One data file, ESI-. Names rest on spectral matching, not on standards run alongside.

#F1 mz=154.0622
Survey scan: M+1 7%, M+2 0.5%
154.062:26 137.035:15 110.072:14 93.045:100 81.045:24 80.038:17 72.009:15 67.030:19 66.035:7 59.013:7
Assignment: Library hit: histidine; C6H9N3O2; [M-H]-; NC(Cc1cnc[nH]1)C(=O)O. Belongs to Organic acids and derivatives / Carboxylic acids and derivatives. RT 8.9 min. Energy setting: 35.
Annotated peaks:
154.062 = precursor
137.035 = C6H5N2O2- loss of NH3
110.072 = C5H8N3- loss of CO2
93.045 = C5H5N2- loss of CH3NO2
81.045 = C4H5N2- loss of C2H3NO2
80.038 = C4H4N2-•
72.009 = C2H2NO2- loss of C4H6N2
67.030 = C3H3N2- loss of C3H5NO2
66.035 = C4H4N- loss of C2H4N2O2

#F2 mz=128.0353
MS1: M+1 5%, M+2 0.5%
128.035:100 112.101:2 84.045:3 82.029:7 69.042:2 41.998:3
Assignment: Ion formula C5H6NO3-; adduct and structure open. RT 8.9 min. Energy setting: 35.
Annotated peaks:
128.035 = precursor
84.045 = C4H6NO- loss of CO2
82.029 = C4H4NO- loss of CH2O2
41.998 = CNO- loss of C4H6O2

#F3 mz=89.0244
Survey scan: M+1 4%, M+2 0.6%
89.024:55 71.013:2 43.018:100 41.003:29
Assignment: Ion formula C3H5O3-; adduct and structure open. RT 9.0 min. Energy setting: 35.
Annotated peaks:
89.024 = precursor
43.018 = C2H3O- loss of CH2O2
41.003 = C2HO- loss of CH4O2

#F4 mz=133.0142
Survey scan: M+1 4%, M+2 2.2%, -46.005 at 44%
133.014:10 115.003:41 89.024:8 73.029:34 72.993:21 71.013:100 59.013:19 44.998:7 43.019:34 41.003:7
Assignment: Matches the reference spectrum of Malic acid. Formula C4H6O5, ion [M-H]-, structure O=C(O)CC(O)C(=O)O. (Organic acids and derivatives > Hydroxy acids and derivatives). RT 9.0 min. Energy setting: 35.
Annotated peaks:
133.014 = precursor
115.003 = C4H3O4- loss of H2O
89.024 = C3H5O3- loss of CO2
72.993 = C2HO3- loss of C2H4O2
71.013 = C3H3O2- loss of CH2O3
59.013 = C2H3O2- acetate or sugar cross-ring ion
44.998 = CHO2- loss of C3H4O3
43.019 = C2H3O- loss of C2H2O4
41.003 = C2HO- loss of C2H4O4

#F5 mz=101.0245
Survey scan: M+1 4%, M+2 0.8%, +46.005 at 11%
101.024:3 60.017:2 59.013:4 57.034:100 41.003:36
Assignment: Ion formula C4H5O3-; adduct and structure open. RT 9.0 min. Energy setting: 35.
Annotated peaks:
101.024 = precursor
57.034 = C3H5O- loss of CO2
41.003 = C2HO- loss of C2H4O2

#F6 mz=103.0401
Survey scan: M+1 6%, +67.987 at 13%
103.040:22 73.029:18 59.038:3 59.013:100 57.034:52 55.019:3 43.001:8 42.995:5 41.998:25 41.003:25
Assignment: Ion formula C4H7O3-; adduct and structure open. RT 9.0 min. Energy setting: 35.
Annotated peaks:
103.040 = precursor
73.029 = C3H5O2- loss of CH2O
59.013 = C2H3O2- loss of C2H4O
57.034 = C3H5O- loss of CH2O2
41.003 = C2HO- loss of C2H6O2

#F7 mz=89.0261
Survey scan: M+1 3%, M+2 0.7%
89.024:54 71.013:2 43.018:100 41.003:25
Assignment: Ion formula C3H5O3-; adduct and structure open. RT 9.0 min. Energy setting: 35.
Annotated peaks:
89.024 = precursor
43.018 = C2H3O- loss of CH2O2
41.003 = C2HO- loss of CH4O2

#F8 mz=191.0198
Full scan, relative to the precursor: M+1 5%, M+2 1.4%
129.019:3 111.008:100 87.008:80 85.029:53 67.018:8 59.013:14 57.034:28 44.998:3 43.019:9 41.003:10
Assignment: Level 2: Citric acid | C6H8O7 | [M-H]- | O=C(O)CC(O)(CC(=O)O)C(=O)O. (Carboxylic acids and derivatives). RT 9.0 min. Energy setting: 35.
Annotated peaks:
129.019 = C5H5O4- loss of CH2O3
111.008 = C5H3O3- loss of CH4O4
87.008 = C3H3O3-
85.029 = C4H5O2-
67.018 = C4H3O-
59.013 = C2H3O2- acetate or sugar cross-ring ion
57.034 = C3H5O-
43.019 = C2H3O-
41.003 = C2HO-

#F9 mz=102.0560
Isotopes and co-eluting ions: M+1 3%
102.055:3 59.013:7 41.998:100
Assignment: Ion formula C4H8NO2-; adduct and structure open. Possibly formed in the source. RT 9.0 min. Energy setting: 35.
Annotated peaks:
102.055 = precursor
59.013 = C2H3O2- loss of C2H5N
41.998 = CNO- loss of C3H8O

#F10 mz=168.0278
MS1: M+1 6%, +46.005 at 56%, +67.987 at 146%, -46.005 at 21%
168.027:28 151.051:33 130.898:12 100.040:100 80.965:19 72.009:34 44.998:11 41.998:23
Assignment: Ion formula C5H7NNaO4-; adduct and structure open. Likely class: Carboxylic acids and derivatives. This ion alone may not settle the call. RT 9.0 min. Energy setting: 35.
Annotated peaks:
168.027 = precursor
100.040 = C4H6NO2- loss of CHNaO2
72.009 = C2H2NO2- loss of C3H5NaO2
44.998 = CHO2-
41.998 = CNO-

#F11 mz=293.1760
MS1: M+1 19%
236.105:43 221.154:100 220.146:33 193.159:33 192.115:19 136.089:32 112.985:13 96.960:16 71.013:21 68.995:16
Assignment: Ion formula C17H25O4-; adduct and structure open. Likely class: Prenol lipids. RT 9.0 min. Energy setting: 35.
Annotated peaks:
236.105 = C13H16O4-•
221.154 = C14H21O2- loss of C3H4O2
220.146 = C14H20O2-•
193.159 = C13H21O-
192.115 = C12H16O2-•
136.089 = C9H12O-•
71.013 = C3H3O2-

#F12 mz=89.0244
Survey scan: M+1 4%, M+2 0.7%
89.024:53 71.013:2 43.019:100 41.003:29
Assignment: Ion formula C3H5O3-; adduct and structure open. RT 9.0 min. Energy setting: 35.
Annotated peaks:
89.024 = precursor
43.019 = C2H3O- loss of CH2O2
41.003 = C2HO- loss of CH4O2

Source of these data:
Organism or sample type: Homo sapiens
Instrument: Thermo Orbitrap Fusion Lumos Tribrid
Study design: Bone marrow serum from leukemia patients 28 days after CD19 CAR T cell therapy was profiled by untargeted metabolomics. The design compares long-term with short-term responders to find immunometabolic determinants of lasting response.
Preparation in this study: Bone marrow serum, untargeted LC-MS on Orbitrap Fusion Lumos, HILIC and reversed-phase columns, positive and negative ionisation.
Treatment: CD19 CAR T cell therapy
Method: HILIC negative
Clinical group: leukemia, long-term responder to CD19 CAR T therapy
Material: bone marrow serum
Time: day 28 after CAR T infusion
Title: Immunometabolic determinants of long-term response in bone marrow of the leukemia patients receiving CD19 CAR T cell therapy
